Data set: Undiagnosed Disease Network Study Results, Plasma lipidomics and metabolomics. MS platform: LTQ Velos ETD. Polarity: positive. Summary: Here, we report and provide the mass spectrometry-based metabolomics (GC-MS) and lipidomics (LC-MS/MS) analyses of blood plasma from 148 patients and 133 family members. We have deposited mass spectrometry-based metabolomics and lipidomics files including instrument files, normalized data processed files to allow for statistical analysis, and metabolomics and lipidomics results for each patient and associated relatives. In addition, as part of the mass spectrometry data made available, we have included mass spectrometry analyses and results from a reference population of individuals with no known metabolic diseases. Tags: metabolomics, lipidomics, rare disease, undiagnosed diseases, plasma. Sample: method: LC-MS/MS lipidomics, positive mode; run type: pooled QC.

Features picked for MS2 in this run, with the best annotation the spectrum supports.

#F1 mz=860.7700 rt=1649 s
95.0854 30 C7H11+
97.1011 10 C7H13+
109.1012 20 C8H13+
121.1015 14 C9H13+
123.1171 14 C9H15+
135.1171 17 C10H15+
137.1332 9 C10H17+
149.1329 10 C11H17+
251.2373 8 C17H31O+
263.2373 12 C18H31O+
265.2538 12 C18H33O+
561.4892 88 C36H65O4+
563.5048 100 C36H67O4+
573.4882 10 C37H65O4+
575.5047 62 C37H67O4+
587.5043 36 C38H67O4+
589.5209 36 C38H69O4+
601.5208 53 C39H69O4+
What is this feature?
[M+NH4]+ of TG 51:3, C54H98O6 (rule-based lipid annotation).

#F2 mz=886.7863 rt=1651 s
95.0855 31 C7H11+
107.0854 8 C8H11+
109.1015 20 C8H13+
121.1016 13 C9H13+
123.1170 15 C9H15+
135.1171 14 C10H15+
149.1328 12 C11H17+
251.2381 13 C17H31O+
263.2377 17 C18H31O+
265.2529 13 C18H33O+
587.5049 81 C38H67O4+
588.5055 11
589.5214 100 C38H69O4+
590.5261 14
599.5054 22 C39H67O4+
601.5221 61 C39H69O4+
602.5253 11
870.7696 11 C56H102O6+•
What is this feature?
Lipid: TG 53:4 (C56H100O6, [M+NH4]+).

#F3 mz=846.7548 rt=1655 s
93.0698 10 C7H9+
95.0855 35 C7H11+
109.1013 24 C8H13+
121.1014 21 C9H13+
123.1171 14 C9H15+
135.1172 17 C10H15+
163.1484 15 C12H19+
239.2376 21 C16H31O+
243.2113 15 C18H27+
261.2221 11 C18H29O+
313.2747 46 C19H37O3+
523.4736 18 C33H63O4+
547.4739 25 C35H63O4+
549.4891 39 C35H65O4+
551.5050 82 C35H67O4+
573.4888 100 C37H65O4+
575.5048 36 C37H67O4+
577.5200 41 C37H69O4+
Identity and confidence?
Lipid: TG 50:3 (C53H96O6, [M+NH4]+).

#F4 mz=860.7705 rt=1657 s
95.0855 27 C7H11+
97.1012 9 C7H13+
109.1014 21 C8H13+
121.1015 15 C9H13+
123.1171 14 C9H15+
135.1172 14 C10H15+
149.1329 9 C11H17+
263.2377 13 C18H31O+
265.2533 12 C18H33O+
339.2903 10 C21H39O3+
561.4897 64 C36H65O4+
563.5052 100 C36H67O4+
573.4885 11 C37H65O4+
575.5050 49 C37H67O4+
587.5048 51 C38H67O4+
589.5215 15 C38H69O4+
601.5208 47 C39H69O4+
603.5364 11 C39H71O4+
What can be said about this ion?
[M+NH4]+ of TG 51:3, C54H98O6 (rule-based lipid annotation).

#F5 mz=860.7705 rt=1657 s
561.5231 61 C37H69O3+
563.5066 100 C36H67O4+
565.5171 8 C36H69O4+
573.5151 14 C37H67NO3+•
575.5372 51 C38H71O3+
577.5132 14
587.5309 75 C38H69NO3+•
589.5403 23 C35H73O6+
601.5291 68
603.5540 27 C36H75O6+
825.7311 16 C54H97O5+ (H2O + NH3 lost)
843.7792 99
Annotation?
The ion is C54H102NO6+. Estimated probability 0.96.

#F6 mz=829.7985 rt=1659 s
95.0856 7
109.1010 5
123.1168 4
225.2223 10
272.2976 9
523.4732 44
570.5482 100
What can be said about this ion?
Unassigned.

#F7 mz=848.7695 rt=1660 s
95.0854 15 C7H11+
97.1011 6 C7H13+
109.1012 10 C8H13+
111.1170 4 C8H15+
121.1013 10 C9H13+
123.1171 7 C9H15+
135.1171 9 C10H15+
137.1326 3
149.1327 5 C11H17+
237.2215 8 C16H29O+
239.2373 7 C16H31O+
265.2531 15 C18H33O+
549.4887 100 C35H65O4+
575.5041 63 C37H67O4+
577.5201 53 C37H69O4+
603.5355 20 C39H71O4+
Identity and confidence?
[M+NH4]+ of TG 50:2, C53H98O6 (rule-based lipid annotation).

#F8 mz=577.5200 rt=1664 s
93.0698 5 C7H9+
95.0855 38 C7H11+
97.1011 17 C7H13+
107.0856 5 C8H11+
109.1013 28 C8H13+
111.1169 9 C8H15+
121.1014 16 C9H13+
123.1171 15 C9H15+
135.1172 16 C10H15+
137.1329 7 C10H17+
149.1328 9 C11H17+
151.1485 5 C11H19+
163.1485 4 C12H19+
165.1642 4 C12H21+
239.2378 12 C16H31O+
247.2428 8 C18H31+
265.2533 17 C18H33O+
577.5194 100 C37H69O4+ precursor
Identity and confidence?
The ion is C37H69O4+. Estimated probability 1.00.

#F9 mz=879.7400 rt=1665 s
95.0858 1 C7H11+
109.1012 1 C8H13+
123.1173 1 C9H15+
135.1178 1 C10H15+
239.2389 1
263.2378 1 C18H31O+
265.2519 1
575.5048 8
577.5195 8
597.4869 11
599.5021 7
601.5206 8
603.5345 1
623.5031 10 C39H68NaO4+
879.7426 100 C55H100NaO6+ precursor
What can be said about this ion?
Likely formula C55H100O6 ([M+Na]+, ion C55H100NaO6+). Estimated probability 0.98.

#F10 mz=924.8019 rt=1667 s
91.0541 25 C7H7+
95.0855 43 C7H11+
105.0700 22 C8H9+
109.1013 29 C8H13+
119.0857 27 C9H11+
121.1014 26 C9H13+
133.1016 27 C10H13+
135.1172 23 C10H15+
203.1800 41 C15H23+
265.2532 22 C18H33O+
269.2269 19 C20H29+
337.2746 20 C21H37O3+
339.2903 27 C21H39O3+
341.3058 25 C21H41O3+
577.5206 100 C37H69O4+
603.5361 87 C39H71O4+
625.5208 33 C41H69O4+
651.5373 27 C43H71O4+
Best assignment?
triacylglycerol; TG 56:6; C59H102O6; [M+NH4]+.

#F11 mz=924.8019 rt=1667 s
287.2041 6
313.2794 5
341.3002 3
577.5209 100 C37H69O4+
601.5909 3
603.5493 85 C43H71O+
605.5608 14
623.5183 19
625.5504 20
627.5397 14
651.5599 14
889.7872 7
907.8115 94
What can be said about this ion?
Likely formula C59H102O6 ([M+NH4]+, ion C59H106NO6+). Estimated probability 1.00.

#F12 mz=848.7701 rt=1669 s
95.0855 14 C7H11+
97.1011 5 C7H13+
109.1013 10 C8H13+
121.1014 4 C9H13+
123.1171 7 C9H15+
135.1171 4
137.1328 4 C10H17+
239.2375 12 C16H31O+
263.2375 6 C18H31O+
265.2530 4
313.2746 5 C19H37O3+
549.4889 26 C35H65O4+
551.5051 50 C35H67O4+
575.5046 100 C37H67O4+
577.5200 17 C37H69O4+
603.5357 5 C39H71O4+
Best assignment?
[M+NH4]+ of TG 50:2, C53H98O6 (rule-based lipid annotation).

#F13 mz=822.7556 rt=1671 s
95.0854 15 C7H11+
97.1010 6 C7H13+
109.1012 11 C8H13+
111.1169 4
121.1013 6 C9H13+
123.1170 7 C9H15+
135.1171 6 C10H15+
137.1327 5 C10H17+
211.2060 6 C14H27O+
237.2218 5 C16H29O+
239.2375 12 C16H31O+
265.2527 6 C18H33O+
313.2744 11 C19H37O3+
521.4584 5 C33H61O4+
523.4732 52 C33H63O4+
549.4885 100 C35H65O4+
551.5044 41 C35H67O4+
577.5201 38 C37H69O4+
Best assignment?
Lipid: TG 48:1 (C51H96O6, [M+NH4]+).

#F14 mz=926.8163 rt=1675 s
93.0698 23 C7H9+
95.0855 64 C7H11+
107.0857 22 C8H11+
109.1013 44 C8H13+
121.1015 40 C9H13+
123.1171 23 C9H15+
135.1172 37 C10H15+
265.2534 33 C18H33O+
289.2533 29 C20H33O+
339.2901 23 C21H39O3+
577.5208 25 C37H69O4+
601.5218 21 C39H69O4+
603.5364 68 C39H71O4+
604.5400 58 C39H72O4+•
627.5363 100 C41H71O4+
628.5404 84 C41H72O4+•
629.5525 42 C41H73O4+
630.5552 36
Best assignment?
[M+NH4]+ of TG 56:5, C59H104O6 (rule-based lipid annotation).

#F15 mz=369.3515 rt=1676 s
95.0855 7 C7H11+
109.1013 10 C8H13+
123.1171 6 C9H15+
135.1172 15 C10H15+
147.1173 20 C11H15+
149.1329 9 C11H17+
161.1329 19 C12H17+
175.1487 10 C13H19+
189.1643 6 C14H21+
203.1800 5 C15H23+
215.1801 7 C16H23+
233.2270 5 C17H29+
243.2113 8 C18H27+
257.2272 6 C19H29+
259.2428 8 C19H31+
273.2584 5 C20H33+ (C7H12 lost)
287.2741 5 C21H35+ (C6H10 lost)
369.3526 100 C27H45+ precursor
Annotation?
The ion is C27H45+. Estimated probability 1.00.

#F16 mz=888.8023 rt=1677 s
95.0855 16 C7H11+
97.1011 8 C7H13+
109.1014 14 C8H13+
111.1167 5 C8H15+
121.1012 9 C9H13+
123.1171 6 C9H15+
135.1173 10 C10H15+
149.1324 5 C11H17+
247.2421 5 C18H31+
251.2374 5 C17H31O+
263.2382 4 C18H31O+
265.2532 14 C18H33O+
339.2922 4
575.5050 4 C37H67O4+
589.5209 100 C38H69O4+
591.5365 34 C38H71O4+
601.5206 30 C39H69O4+
603.5358 36 C39H71O4+
What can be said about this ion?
[M+NH4]+ of TG 53:3, C56H102O6 (rule-based lipid annotation).

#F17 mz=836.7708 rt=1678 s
95.0853 23 C7H11+
109.1011 9 C8H13+
111.1178 5 C8H15+
123.1171 9 C9H15+
135.1166 9 C10H15+
235.1914 5 C12H27O4+
239.2376 15 C16H31O+
265.2530 9 C18H33O+
282.8630 5
438.4492 5
510.2006 5
537.4891 78 C34H65O4+
549.4861 15 C35H65O4+
551.5042 23 C35H67O4+
563.5058 100 C36H67O4+
565.5175 11 C36H69O4+
577.5211 57 C37H69O4+
591.5383 11 C38H71O4+
Which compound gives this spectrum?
Level 3: TG 49:1 | C52H98O6 | [M+NH4]+.

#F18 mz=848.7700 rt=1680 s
95.0855 20 C7H11+
97.1012 8 C7H13+
109.1013 16 C8H13+
121.1015 11 C9H13+
123.1171 11 C9H15+
135.1172 10 C10H15+
137.1329 6 C10H17+
219.2115 5 C16H27+
239.2377 15 C16H31O+
245.2268 7 C18H29+
263.2379 7 C18H31O+
265.2531 7 C18H33O+
313.2748 31 C19H37O3+
547.4734 6 C35H63O4+
549.4892 42 C35H65O4+
551.5052 78 C35H67O4+
575.5048 100 C37H67O4+
577.5203 45 C37H69O4+
Best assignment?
[M+NH4]+ of TG 50:2, C53H98O6 (rule-based lipid annotation).

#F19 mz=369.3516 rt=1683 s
95.0854 4 C7H11+
109.1012 6 C8H13+
123.1170 3 C9H15+
135.1171 9 C10H15+
147.1172 13 C11H15+
149.1327 6 C11H17+
161.1328 13 C12H17+
175.1485 6 C13H19+
189.1641 4 C14H21+
203.1798 4 C15H23+
215.1799 5 C16H23+
233.2267 4 C17H29+
243.2111 6 C18H27+
257.2270 5 C19H29+
259.2425 5 C19H31+
273.2581 3 C20H33+ (C7H12 lost)
287.2739 4 C21H35+ (C6H10 lost)
369.3523 100 C27H45+ precursor
Which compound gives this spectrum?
The ion is C27H45+. Estimated probability 1.00.

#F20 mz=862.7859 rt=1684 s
95.0854 28 C7H11+
97.1012 12 C7H13+
109.1013 19 C8H13+
121.1014 13 C9H13+
123.1171 13 C9H15+
135.1172 13 C10H15+
137.1328 8 C10H17+
239.2375 10 C16H31O+
251.2378 8 C17H31O+
265.2530 17 C18H33O+
561.4902 8 C36H65O4+
563.5049 100 C36H67O4+
565.5200 48 C36H69O4+
575.5046 46 C37H67O4+
577.5203 46 C37H69O4+
589.5207 83 C38H69O4+
591.5363 12 C38H71O4+
603.5356 26 C39H71O4+
What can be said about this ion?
Lipid: TG 51:2 (C54H100O6, [M+NH4]+).

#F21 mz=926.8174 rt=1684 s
91.0542 24 C7H7+
93.0698 25 C7H9+
95.0855 56 C7H11+
105.0699 22 C8H9+
109.1013 41 C8H13+
119.0858 25 C9H11+
121.1014 43 C9H13+
133.1015 23 C10H13+
135.1172 38 C10H15+
203.1800 30 C15H23+
265.2530 38 C18H33O+
315.2691 27 C22H35O+
339.2901 53 C21H39O3+
577.5206 100 C37H69O4+
603.5360 73 C39H71O4+
605.5522 29 C39H73O4+
627.5363 95 C41H71O4+
653.5522 68 C43H73O4+
Which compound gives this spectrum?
Level 3: TG 56:5 | C59H104O6 | [M+NH4]+.

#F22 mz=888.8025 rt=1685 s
95.0855 23 C7H11+
97.1011 10 C7H13+
109.1013 18 C8H13+
121.1014 13 C9H13+
123.1171 12 C9H15+
135.1172 12 C10H15+
137.1328 8 C10H17+
149.1328 7 C11H17+
263.2375 13 C18H31O+
265.2533 15 C18H33O+
339.2900 6 C21H39O3+
575.5051 10 C37H67O4+
587.5051 6 C38H67O4+
589.5208 100 C38H69O4+
591.5364 86 C38H71O4+
601.5203 68 C39H69O4+
603.5359 23 C39H71O4+
615.5369 16 C40H71O4+
Best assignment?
Level 3: TG 53:3 | C56H102O6 | [M+NH4]+.

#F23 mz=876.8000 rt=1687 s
95.0855 12 C7H11+
97.1012 4 C7H13+
109.1013 7 C8H13+
121.1013 4 C9H13+
123.1170 5 C9H15+
135.1172 6 C10H15+
137.1326 3
149.1332 3
239.2375 5 C16H31O+
247.2429 5 C18H31+
265.2532 17 C18H33O+
339.2913 3
577.5203 100 C37H69O4+
603.5360 53 C39H71O4+
Which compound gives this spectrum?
Lipid: TG 52:2 (C55H102O6, [M+NH4]+).

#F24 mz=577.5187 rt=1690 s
93.0699 7 C7H9+
95.0856 66 C7H11+
97.1012 28 C7H13+
107.0857 8 C8H11+
109.1014 49 C8H13+
111.1170 14 C8H15+
121.1015 26 C9H13+
123.1171 23 C9H15+
135.1173 28 C10H15+
137.1329 11 C10H17+
149.1330 14 C11H17+
151.1486 7 C11H19+
163.1487 6 C12H19+
165.1643 7 C12H21+
239.2379 17 C16H31O+
247.2428 13 C18H31+
265.2534 26 C18H33O+
577.5209 100 C37H69O4+ precursor
Which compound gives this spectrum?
The ion is C37H69O4+. Class: Glycerolipids. Estimated probability 1.00. Co-elutes with F23, which gives this ion as a fragment: possibly formed in the source.

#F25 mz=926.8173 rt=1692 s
91.0542 17 C7H7+
95.0855 20 C7H11+
105.0699 14 C8H9+
109.1013 15 C8H13+
119.0857 19 C9H11+
121.1014 14 C9H13+
131.0859 11 C10H11+
133.1015 21 C10H13+
135.1172 11 C10H15+
203.1800 40 C15H23+
265.2533 13 C18H33O+
269.2269 16 C20H29+
287.2378 11 C20H31O+
339.2902 33 C21H39O3+
341.3061 35 C21H41O3+
605.5520 100 C39H73O4+
625.5208 24 C41H69O4+
627.5360 23 C41H71O4+
Best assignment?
Lipid: TG 56:5 (C59H104O6, [M+NH4]+). Only the total of carbons and double bonds is known.

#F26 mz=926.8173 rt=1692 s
269.2113 4
287.2122 9
603.5836 4
605.5489 100 C39H73O4+
625.5328 22
627.5345 22 C41H71O4+
909.7788 54
Annotation?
Likely formula C59H104O6 ([M+NH4]+, ion C59H108NO6+). Estimated probability 0.93.

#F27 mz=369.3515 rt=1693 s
95.0855 8 C7H11+
109.1013 9 C8H13+
123.1171 5 C9H15+
135.1172 14 C10H15+
147.1173 20 C11H15+
149.1328 9 C11H17+
161.1329 19 C12H17+
175.1487 10 C13H19+
189.1643 6 C14H21+
203.1801 6 C15H23+
215.1800 8 C16H23+
229.1954 5 C17H25+
233.2270 5 C17H29+
243.2113 8 C18H27+
257.2271 6 C19H29+
259.2427 7 C19H31+
287.2743 5 C21H35+ (C6H10 lost)
369.3526 100 C27H45+ precursor
Which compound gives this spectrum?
The ion is C27H45+. Class: Steroids and steroid derivatives. Estimated probability 1.00.

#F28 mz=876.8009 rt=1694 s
95.0855 8 C7H11+
97.1011 4 C7H13+
109.1014 7 C8H13+
111.1168 4
121.1015 3
123.1170 4
135.1171 6 C10H15+
239.2372 4 C16H31O+
265.2523 13 C18H33O+
339.2888 3
577.5205 100 C37H69O4+
603.5359 46 C39H71O4+
What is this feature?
[M+NH4]+ of TG 52:2, C55H102O6 (rule-based lipid annotation).

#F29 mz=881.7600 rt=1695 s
95.0855 1 C7H11+
97.1009 1
109.1013 1 C8H13+
121.1016 1 C9H13+
123.1172 1
135.1175 1 C10H15+
239.2383 1
247.2424 1
265.2529 2 C18H33O+
577.5208 20
578.5272 1
599.5026 17
600.5126 1
603.5364 11
604.5401 1
625.5183 12 C39H70NaO4+
881.7588 100 C55H102NaO6+ precursor
Identity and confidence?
Likely formula C55H102O6 ([M+Na]+, ion C55H102NaO6+). Class: Glycerolipids. Estimated probability 0.98.
